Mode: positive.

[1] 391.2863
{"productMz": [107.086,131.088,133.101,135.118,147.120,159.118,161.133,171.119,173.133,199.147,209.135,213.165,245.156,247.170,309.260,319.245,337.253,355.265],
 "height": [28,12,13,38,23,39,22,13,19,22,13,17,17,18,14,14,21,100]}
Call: Ion formula C24H39O4+; adduct and structure open. tR 310 s.
Peaks:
355.265 C24H35O2+ loss of 2 H2O
337.253 C24H33O+ loss of 3 H2O
309.260 C23H33+ loss of CH6O4
247.170 C16H23O2+
213.165 C16H21+
199.147 C15H19+
173.133 C13H17+
161.133 C12H17+
159.118 C12H15+
135.118 C10H15+
133.101 C10H13+
107.086 C8H11+

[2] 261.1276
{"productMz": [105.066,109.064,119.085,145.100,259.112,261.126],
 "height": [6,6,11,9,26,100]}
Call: Precursor ion composition C19H17O+; no structure assigned. tR 538 s.
Peaks:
261.126 precursor
145.100 C11H13+
119.085 C9H11+
109.064 C7H9O+

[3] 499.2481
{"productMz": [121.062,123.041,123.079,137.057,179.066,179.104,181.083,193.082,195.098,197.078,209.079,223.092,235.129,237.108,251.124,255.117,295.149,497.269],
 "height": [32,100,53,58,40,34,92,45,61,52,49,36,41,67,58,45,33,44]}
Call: Not annotated. tR 613 s.

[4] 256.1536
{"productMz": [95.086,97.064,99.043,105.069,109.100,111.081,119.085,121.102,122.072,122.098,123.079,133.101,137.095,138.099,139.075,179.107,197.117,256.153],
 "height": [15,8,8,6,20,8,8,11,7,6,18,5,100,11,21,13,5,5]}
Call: Ion formula C13H22NO4+; adduct and structure open. tR 664 s.
Peaks:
256.153 precursor
197.117 C11H17O3+ loss of C2H5NO
179.107 C11H15O2+ loss of C2H7NO2
139.075 C8H11O2+
137.095 C9H13O+
133.101 C10H13+
122.098 C8H12N+
121.102 C9H13+
119.085 C9H11+
111.081 C7H11O+
109.100 C8H13+
105.069 C8H9+
99.043 C5H7O2+
97.064 C6H9O+
95.086 C7H11+

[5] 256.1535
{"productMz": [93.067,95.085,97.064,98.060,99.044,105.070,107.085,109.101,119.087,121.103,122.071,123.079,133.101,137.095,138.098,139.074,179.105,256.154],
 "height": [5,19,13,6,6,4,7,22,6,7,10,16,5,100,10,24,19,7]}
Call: Ion formula C13H22NO4+; adduct and structure open. tR 673 s.
Peaks:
256.154 precursor
179.105 C11H15O2+ loss of C2H7NO2
139.074 C8H11O2+
137.095 C9H13O+
133.101 C10H13+
119.087 C9H11+
109.101 C8H13+
107.085 C8H11+
105.070 C8H9+
99.044 C5H7O2+
98.060 C5H8NO+
97.064 C6H9O+
95.085 C7H11+

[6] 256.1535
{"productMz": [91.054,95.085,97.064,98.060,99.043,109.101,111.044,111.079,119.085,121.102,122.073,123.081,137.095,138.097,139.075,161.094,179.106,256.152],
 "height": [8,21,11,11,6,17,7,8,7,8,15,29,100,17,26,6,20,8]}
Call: Ion formula C13H22NO4+; adduct and structure open. tR 675 s.
Peaks:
256.152 precursor
179.106 C11H15O2+ loss of C2H7NO2
139.075 C8H11O2+
137.095 C9H13O+
121.102 C9H13+
119.085 C9H11+
111.079 C7H11O+
111.044 C6H7O2+
109.101 C8H13+
99.043 C5H7O2+
98.060 C5H8NO+
97.064 C6H9O+
95.085 C7H11+
91.054 C7H7+

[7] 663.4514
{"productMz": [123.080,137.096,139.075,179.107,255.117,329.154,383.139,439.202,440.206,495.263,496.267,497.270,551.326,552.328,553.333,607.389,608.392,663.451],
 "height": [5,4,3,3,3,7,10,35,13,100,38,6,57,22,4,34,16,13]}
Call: Level 2: Tris(2,4-di-tert-butylphenyl)phosphate | C42H63O4P | [M+H]+ | CC(C)(C)c1ccc(OP(=O)(Oc2ccc(C(C)(C)C)cc2C(C)(C)C)Oc2ccc(C(C)(C)C)cc2C(C)(C)C)c(C(C)(C)C)c1. tR 689 s.
Peaks:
663.451 precursor
607.389 C38H56O4P+ loss of C4H8
551.326 C34H48O4P+
495.263 C30H40O4P+
439.202 C26H32O4P+
383.139 C22H24O4P+

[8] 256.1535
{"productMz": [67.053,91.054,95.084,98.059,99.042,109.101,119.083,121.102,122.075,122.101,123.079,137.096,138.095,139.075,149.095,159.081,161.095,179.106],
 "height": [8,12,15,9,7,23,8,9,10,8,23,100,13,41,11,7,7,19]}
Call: Ion formula C13H22NO4+; adduct and structure open. tR 709 s.
Peaks:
179.106 C11H15O2+ loss of C2H7NO2
161.095 C11H13O+ loss of C2H9NO3
159.081 C11H11O+ loss of C2H11NO3
149.095 C10H13O+
139.075 C8H11O2+
137.096 C9H13O+
121.102 C9H13+
109.101 C8H13+
98.059 C5H8NO+
95.084 C7H11+
91.054 C7H7+
67.053 C5H7+

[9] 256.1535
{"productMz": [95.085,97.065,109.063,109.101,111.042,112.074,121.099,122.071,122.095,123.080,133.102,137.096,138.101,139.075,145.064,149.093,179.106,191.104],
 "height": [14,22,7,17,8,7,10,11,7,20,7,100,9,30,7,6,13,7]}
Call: Ion formula C13H22NO4+; adduct and structure open. tR 710 s.
Peaks:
191.104 C12H15O2+ loss of CH7NO2
179.106 C11H15O2+ loss of C2H7NO2
145.064 C10H9O+
139.075 C8H11O2+
137.096 C9H13O+
133.102 C10H13+
122.095 C8H12N+
112.074 C6H10NO+
111.042 C6H7O2+
109.101 C8H13+
109.063 C7H9O+
97.065 C6H9O+
95.085 C7H11+

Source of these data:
Organism: Homo sapiens
Acquired on: maXis
Extract: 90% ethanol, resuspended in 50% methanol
Material: feces (swab extract)
Method: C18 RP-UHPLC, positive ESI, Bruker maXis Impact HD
Title: feeding study
Accession: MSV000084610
